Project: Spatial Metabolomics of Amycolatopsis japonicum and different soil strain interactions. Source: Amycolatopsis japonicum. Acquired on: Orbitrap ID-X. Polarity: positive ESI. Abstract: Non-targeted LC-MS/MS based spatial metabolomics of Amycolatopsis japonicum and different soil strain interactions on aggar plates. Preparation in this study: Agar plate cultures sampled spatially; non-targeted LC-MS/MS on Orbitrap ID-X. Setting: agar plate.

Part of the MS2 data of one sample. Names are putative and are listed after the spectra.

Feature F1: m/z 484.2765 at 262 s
"70.065","100" (C4H8N+) / "72.081","5" (C4H10N+) / "84.044","2" / "86.097","4" / "100.039","3" / "127.087","10" (C6H11N2O+)
"155.082","12" (C7H11N2O2+) / "169.134","39" (C9H17N2O+) / "197.128","6" (C10H17N2O2+) / "226.119","5" (C10H16N3O3+) / "226.155","14" (C11H20N3O2+) / "254.114","21" (C11H16N3O4+)
"254.148","3" / "307.177","5" (C15H23N4O3+ loss of C7H15NO4) / "325.188","18" / "328.224","6" / "353.182","5" (C16H25N4O5+ loss of C6H13NO2)
Feature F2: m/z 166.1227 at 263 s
"54.034","11" (C3H4N+ loss of C7H12O) / "55.054","83" (C4H7+ loss of C6H9NO) / "56.049","24" (C3H6N+ loss of C7H10O) / "57.033","28" (C3H5O+ loss of C7H11N) / "67.054","18" (C5H7+ loss of C5H9NO) / "69.033","73" (C4H5O+ loss of C6H11N)
"70.065","8" (C4H8N+ loss of C6H8O) / "79.054","19" (C6H7+ loss of C4H9NO) / "80.049","33" (C5H6N+ loss of C5H10O) / "81.057","7" / "81.070","11" (C6H9+ loss of C4H7NO) / "82.065","71" (C5H8N+ loss of C5H8O)
"91.054","9" (C7H7+ loss of C3H9NO) / "93.070","8" (C7H9+ loss of C3H7NO) / "94.065","22" (C6H8N+ loss of C4H8O) / "95.049","7" (C6H7O+ loss of C4H9N) / "96.080","14" (C6H10N+ loss of C4H6O) / "98.096","17" (C6H12N+ loss of C4H4O)
"106.065","10" (C7H8N+ loss of C3H8O) / "108.080","20" (C7H10N+ loss of C3H6O) / "110.096","56" (C7H12N+ loss of C3H4O) / "120.081","15" (C8H10N+ loss of C2H6O) / "122.096","13" (C8H12N+ loss of C2H4O) / "124.075","13" (C7H10NO+ loss of C3H6)
"134.096","100" (C9H12N+ loss of CH4O) / "138.128","13" (C9H16N+ loss of CO) / "148.112","11" (C10H14N+ loss of H2O) / "166.123","71" (C10H16NO+ precursor)
Feature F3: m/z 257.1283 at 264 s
"55.054","16" (C4H7+) / "72.081","100" (C4H10N+ loss of C11H7NO2) / "88.039","13" (C3H6NO2+ loss of C12H11N) / "168.068","2" / "186.079","11" (C11H10N2O+•) / "257.128","5" (C15H17N2O2+ precursor)
Feature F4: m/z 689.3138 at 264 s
"86.096","13" (C5H12N+) / "88.039","11" (C3H6NO2+) / "116.070","28" (C5H10NO2+) / "136.075","66" (C8H10NO+) / "189.943","4" / "197.128","36" (C10H17N2O2+)
"225.123","36" (C11H17N2O3+) / "279.134","18" / "340.151","100" (C15H22N3O6+) / "365.180","5" / "366.166","8" (C17H24N3O6+) / "383.193","37"
"411.188","98" / "411.245","7" (C16H35N4O8+) / "546.258","7" (C31H36N3O6+ loss of CH9N3O5) / "574.248","10" (C27H36N5O9+ loss of C5H9NO2)
Feature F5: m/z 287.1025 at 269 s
"70.065","3" / "80.049","8" (C5H6N+) / "91.054","13" (C7H7+ loss of C8H8N2O4) / "95.060","13" (C5H7N2+ loss of C10H8O4) / "105.045","7" (C6H5N2+ loss of C9H10O4) / "106.052","6"
"107.060","5" (C6H7N2+ loss of C9H8O4) / "123.055","10" (C6H7N2O+ loss of C9H8O3) / "124.039","5" (C6H6NO2+ loss of C9H9NO2) / "128.107","12" / "135.055","4" (C7H7N2O+ loss of C8H8O3) / "151.050","100" (C7H7N2O2+ loss of C8H8O2)
"195.092","25" (C13H11N2+ loss of C2H4O4) / "196.099","10" / "197.108","6" (C13H13N2+ loss of C2H2O4) / "223.086","5" (C14H11N2O+ loss of CH2O2 + H2O) / "269.093","6"
Feature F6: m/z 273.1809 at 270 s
"69.070","5" (C5H9+) / "72.081","100" (C4H10N+) / "86.096","70" (C5H12N+ loss of C8H13NO4) / "114.091","41" (C6H12NO+ loss of C7H13NO3) / "128.107","11" (C7H14NO+ loss of C6H11NO3) / "132.102","16" (C6H14NO2+ loss of C7H11NO2)
"142.087","2"
Feature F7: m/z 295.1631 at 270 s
"154.084","12" (C6H13NNaO2+ loss of C7H11NO2) / "163.084","2" / "182.079","100" (C7H13NNaO3+ loss of C6H11NO) / "196.094","8" (C8H15NNaO3+ loss of C5H9NO) / "295.163","24" (C13H24N2NaO4+ precursor)
Feature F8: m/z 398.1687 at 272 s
"70.065","2" / "112.037","7" (C3H7NNaO2+) / "138.052","9" (C5H9NNaO2+) / "209.089","6" (C8H14N2NaO3+ loss of C11H11NO2) / "211.084","2" / "212.068","11" (C11H11NNaO2+ loss of C8H14N2O3)
"230.079","30" (C11H13NNaO3+ loss of C8H12N2O2) / "255.110","20" (C13H16N2NaO2+ loss of C6H9NO3) / "283.105","4" (C14H16N2NaO3+ loss of C5H9NO2) / "301.116","100" (C14H18N2NaO4+ loss of C5H7NO) / "398.168","60" (C19H25N3NaO5+ precursor)
Feature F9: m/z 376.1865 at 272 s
"70.065","27" (C4H8N+) / "116.070","100" (C5H10NO2+) / "120.081","46" (C8H10N+) / "162.091","25" (C10H12NO+) / "187.108","22" (C8H15N2O3+ loss of C11H11NO2) / "190.086","5" (C11H12NO2+ loss of C8H14N2O3)
Feature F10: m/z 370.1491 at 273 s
"82.065","2" / "84.044","20" (C4H6NO+) / "102.055","3" / "110.060","4" (C6H8NO+) / "127.075","9" (C7H11O2+) / "128.071","5" (C6H10NO2+)
"138.055","3" / "148.061","2" / "152.070","3" / "156.065","45" (C7H10NO3+) / "169.086","8" (C9H13O3+) / "174.076","12" (C7H12NO4+ loss of C10H12O4)
"176.071","2" / "194.081","4" / "195.101","3" / "205.086","4" / "207.102","5" (C12H15O3+ loss of C5H9NO5) / "209.118","3"
"222.113","4" (C12H16NO3+ loss of C5H8O5) / "223.097","100" (C12H15O4+ loss of C5H9NO4) / "260.127","5" (C15H18NO3+ loss of C2H6O5) / "306.133","2" / "324.144","6" (C16H22NO6+ loss of CH2O2) / "352.138","2"
"370.149","7" (C17H24NO8+ precursor)
Feature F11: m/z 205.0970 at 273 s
"68.952","6" / "83.049","10" / "91.054","9" (C7H7+ loss of C4H6N2O2) / "94.029","11" / "105.854","6" / "115.054","5" (C9H7+ loss of C2H6N2O2)
"118.065","60" (C8H8N+ loss of C3H5NO2) / "120.081","17" / "123.092","11" / "128.951","6" / "132.081","18" (C9H10N+ loss of C2H3NO2) / "142.065","8" (C10H8N+ loss of CH5NO2)
"143.073","8" / "144.081","34" (C10H10N+ loss of CH3NO2) / "146.060","100" (C9H8NO+ loss of C2H5NO) / "159.091","7" (C10H11N2+ tryptophan immonium) / "170.059","8" (C11H8NO+ loss of H2O + NH3) / "188.071","31" (C11H10NO2+ loss of NH3)
Feature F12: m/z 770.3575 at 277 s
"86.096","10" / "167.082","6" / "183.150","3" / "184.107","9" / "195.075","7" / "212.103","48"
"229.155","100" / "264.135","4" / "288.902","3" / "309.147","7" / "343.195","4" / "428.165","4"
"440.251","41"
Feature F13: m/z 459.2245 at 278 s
"70.065","100" (C4H8N+) / "72.080","2" / "86.096","8" (C5H12N+) / "116.070","8" (C5H10NO2+) / "169.097","4" (C8H13N2O2+) / "187.071","3"
"197.092","28" (C9H13N2O3+) / "217.134","26" (C13H17N2O+) / "245.128","4" / "316.166","9" (C17H22N3O3+ loss of C6H9NO3) / "344.161","2"
Feature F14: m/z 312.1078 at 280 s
"70.028","3" / "81.070","3" / "84.044","22" (C4H6NO+) / "85.028","4" / "95.049","3" / "102.055","6" (C4H8NO2+)
"108.044","9" (C6H6NO+) / "109.065","6" (C7H9O+) / "113.059","9" (C6H9O2+ loss of C8H9NO5) / "136.039","13" (C7H6NO2+ loss of C7H12O5) / "154.050","5" (C7H8NO3+ loss of C7H10O4) / "160.039","2"
"162.018","3" / "167.070","4" / "178.049","3" / "180.029","3" / "182.045","15" (C8H8NO4+ loss of C6H10O3) / "182.081","7" (C9H12NO3+ loss of C5H6O4)
"183.065","100" (C9H11O4+ loss of C5H7NO3) / "200.056","2" / "220.097","5" (C12H14NO3+ loss of C2H4O4) / "266.104","3" / "312.108","9" (C14H18NO7+ precursor)
Feature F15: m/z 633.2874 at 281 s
"86.096","8" (C5H12N+) / "127.086","10" (C6H11N2O+) / "155.081","4" (C7H11N2O2+) / "213.087","48" (C9H13N2O4+) / "270.078","8" / "270.109","100" (C11H16N3O5+)
"284.160","10" (C13H22N3O4+) / "341.181","7" / "369.140","31" (C15H21N4O7+) / "405.903","5" / "440.214","9" (C19H30N5O7+ loss of C10H11NO3) / "468.209","7" (C20H30N5O8+ loss of C9H11NO2)
"569.089","4"
Feature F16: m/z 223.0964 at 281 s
"55.018","14" (C3H3O+ loss of C9H12O3) / "55.054","29" (C4H7+ loss of C8H8O4) / "57.033","7" (C3H5O+ loss of C9H10O3) / "57.070","100" (C4H9+ loss of C8H6O4) / "67.054","5" (C5H7+ loss of C7H8O4) / "69.033","26" (C4H5O+ loss of C8H10O3)
"79.017","8" (C5H3O+ loss of C7H12O3) / "79.054","8" (C6H7+ loss of C6H8O4) / "81.070","15" (C6H9+ loss of C6H6O4) / "83.012","4" (C4H3O2+ loss of C8H12O2) / "85.028","12" (C4H5O2+ loss of C8H10O2) / "93.070","6" (C7H9+ loss of C5H6O4)
"95.012","5" (C5H3O2+ loss of C7H12O2) / "97.028","10" (C5H5O2+ loss of C7H10O2) / "107.086","10" (C8H11+ loss of C4H4O4) / "109.065","7" (C7H9O+ loss of C5H6O3) / "111.044","13" (C6H7O2+ loss of C6H8O2) / "111.080","5" (C7H11O+ loss of C5H4O3)
"113.023","7" (C5H5O3+ loss of C7H10O) / "121.101","5" (C9H13+ loss of C3H2O4) / "127.075","25" (C7H11O2+ loss of C5H4O2) / "141.054","6" (C7H9O3+ loss of C5H6O) / "153.054","5" (C8H9O3+ loss of C4H6O) / "153.091","70" (C9H13O2+ loss of C3H2O2)
"177.103","8" / "195.101","22" (C11H15O3+ loss of CO) / "212.854","5" / "223.097","20" (C12H15O4+ precursor)
Feature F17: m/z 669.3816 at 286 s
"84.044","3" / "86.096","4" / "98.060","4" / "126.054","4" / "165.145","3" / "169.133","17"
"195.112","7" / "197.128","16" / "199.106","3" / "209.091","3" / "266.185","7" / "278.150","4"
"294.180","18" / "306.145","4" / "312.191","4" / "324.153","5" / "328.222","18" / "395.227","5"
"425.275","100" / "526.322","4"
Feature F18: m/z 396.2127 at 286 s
"83.049","12" (C5H7O+) / "84.044","2" / "98.096","100" (C6H12N+) / "126.091","3" / "167.118","3" / "168.102","13" (C9H14NO2+)
"189.087","18" (C7H13N2O4+) / "271.129","3" / "297.145","15" (C14H21N2O5+ loss of C5H9NO) / "314.172","12" / "396.213","6" (C19H30N3O6+ precursor)
Feature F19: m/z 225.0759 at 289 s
"57.033","4" (C3H5O+ loss of C8H8O4) / "67.018","5" (C4H3O+ loss of C7H10O4) / "67.054","7" (C5H7+ loss of C6H6O5) / "68.997","9" (C3HO2+ loss of C8H12O3) / "70.065","5" / "71.012","18" (C3H3O2+ loss of C8H10O3)
"71.049","21" (C4H7O+ loss of C7H6O4) / "81.033","9" (C5H5O+ loss of C6H8O4) / "81.070","10" (C6H9+ loss of C5H4O5) / "84.044","22" / "85.028","10" (C4H5O2+ loss of C7H8O3) / "86.060","22"
"86.096","5" / "95.049","6" (C6H7O+ loss of C5H6O4) / "100.112","5" / "107.017","4" / "108.081","4" / "113.023","26" (C5H5O3+ loss of C6H8O2)
"113.059","73" (C6H9O2+ loss of C5H4O3) / "137.023","5" (C7H5O3+ loss of C4H8O2) / "150.964","4" / "155.034","34" (C7H7O4+ loss of C4H6O) / "155.070","77" (C8H11O3+ loss of C3H2O2) / "157.013","5" (C6H5O5+ loss of C5H8)
"181.050","12" (C9H9O4+ loss of C2H4O) / "199.060","100" (C9H11O5+ loss of C2H2) / "207.064","5" (C11H11O4+ loss of H2O) / "225.076","20" (C11H13O5+ precursor)
Feature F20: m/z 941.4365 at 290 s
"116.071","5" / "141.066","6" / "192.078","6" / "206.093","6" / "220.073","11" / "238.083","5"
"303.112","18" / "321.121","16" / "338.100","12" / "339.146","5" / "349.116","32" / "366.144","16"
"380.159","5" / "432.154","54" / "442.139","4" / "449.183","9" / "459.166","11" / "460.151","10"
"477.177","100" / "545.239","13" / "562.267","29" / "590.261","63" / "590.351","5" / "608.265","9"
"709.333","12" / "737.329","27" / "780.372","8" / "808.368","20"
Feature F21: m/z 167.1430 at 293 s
"55.054","32" (C4H7+ loss of C7H12O) / "56.965","9" / "57.070","12" (C4H9+ loss of C7H10O) / "67.054","25" (C5H7+ loss of C6H12O) / "69.070","13" (C5H9+ loss of C6H10O) / "79.054","10" (C6H7+ loss of C5H12O)
"81.044","18" / "81.070","10" (C6H9+ loss of C5H10O) / "83.049","6" / "83.085","3" / "84.938","3" / "84.959","42"
"91.054","6" (C7H7+ loss of C4H12O) / "93.070","11" (C7H9+ loss of C4H10O) / "95.049","3" / "95.085","100" (C7H11+ loss of C4H8O) / "97.064","4" / "102.948","4"
"102.970","9" / "107.086","4" / "122.071","4" / "167.143","2" (C11H19O+ precursor)
Feature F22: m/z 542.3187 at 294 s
"72.080","37" (C4H10N+) / "74.060","5" (C3H8NO+) / "76.944","2" / "86.096","7" (C5H12N+) / "93.058","2" / "126.091","3"
"132.102","2" / "150.148","3" / "170.065","2" / "171.112","40" (C8H15N2O2+) / "181.097","7" (C9H13N2O2+) / "197.127","3"
"199.107","42" (C9H15N2O3+) / "213.123","5" (C10H17N2O3+) / "215.138","4" / "233.149","31" (C10H21N2O4+) / "243.133","6" (C11H19N2O4+) / "294.179","3"
"299.738","3" / "312.191","15" (C15H26N3O4+) / "330.202","100" (C15H28N3O5+) / "429.270","3" / "474.706","2"

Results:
F1 (484.2765): Ion C22H38N5O7+, likely [M+H]+ of C22H37N5O7; structure open.
F2 (166.1227): Composition C10H16NO+; not identified further. (p = 0.97)
F3 (257.1283): Best ion formula, uncertain: C15H17N2O2+.
F4 (689.3138): Ion C32H45N6O11+, likely [M+H]+ of C32H44N6O11; structure open. Class: Polypeptides.
F5 (287.1025): Ion C15H15N2O4+, likely [M+H]+ of C15H14N2O4; structure open.
F6 (273.1809): Ion C13H25N2O4+, likely [M+H]+ of C13H24N2O4; structure open. (p = 0.97)
F7 (295.1631): Ion C13H24N2NaO4+, likely [M+Na]+ of C13H24N2O4; structure open. (p = 0.97)
F8 (398.1687): Ion C19H25N3NaO5+, likely [M+Na]+ of C19H25N3O5; structure open.
Possible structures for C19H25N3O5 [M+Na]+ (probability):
18% CC(=O)NC(Cc1ccccc1)C(=O)NC(C)C(=O)N1CCCC1C(=O)O (in silico)
82% none of these
F9 (376.1865): Ion C19H26N3O5+, likely [M+H]+ of C19H25N3O5; structure open. (p = 0.91).
Possible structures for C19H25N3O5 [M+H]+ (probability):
18% CC(=O)NC(Cc1ccccc1)C(=O)NC(C)C(=O)N1CCCC1C(=O)O (in silico)
82% none of these
F10 (370.1491): Ion C17H24NO8+, likely [M+H]+ of C17H23NO8; structure open. (p = 0.91)
F11 (205.0970): C11H12N2O2, seen as [M+H]+. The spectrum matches Tryptophan, NC(Cc1c[nH]c2ccccc12)C(=O)O (MSI level 2).
F12 (770.3575): No annotation.
F13 (459.2245): Ion C23H31N4O6+, likely [M+H]+ of C23H30N4O6; structure open. (p = 1.00).
Possible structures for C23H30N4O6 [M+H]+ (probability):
22% CC(=O)NCC(=O)N1CCCC1C(=O)NC(Cc1ccccc1)C(=O)N1CCCC1C(=O)O (in silico)
78% none of these
F14 (312.1078): Ion C14H18NO7+, likely [M+H]+ of C14H17NO7; structure open.
F15 (633.2874): Ion C29H41N6O10+, likely [M+H]+ of C29H40N6O10; structure open. (p = 0.97).
Possible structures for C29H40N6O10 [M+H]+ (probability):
10% CC(=O)NCC(=O)NCC(=O)N1CCCC1C(=O)NC(CC(=O)O)C(=O)NC(C(=O)NC(Cc1ccccc1)C(=O)O)C(C)C (in silico)
90% none of these
F16 (223.0964): Composition C12H15O4+; not identified further.
F17 (669.3816): Unassigned.
F18 (396.2127): Formula only (level 4): C19H29N3O6, [M+H]+.
F19 (225.0759): Composition C11H13O5+; not identified further.
F20 (941.4365): Unassigned.
F21 (167.1430): Composition C11H19O+; not identified further. (p = 0.99).
Possible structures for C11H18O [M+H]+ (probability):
30% undec-1-yn-5-one, C#CCCC(=O)CCCCCC
70% none of these
F22 (542.3187): Ion C25H44N5O8+, likely [M+H]+ of C25H43N5O8; structure open.
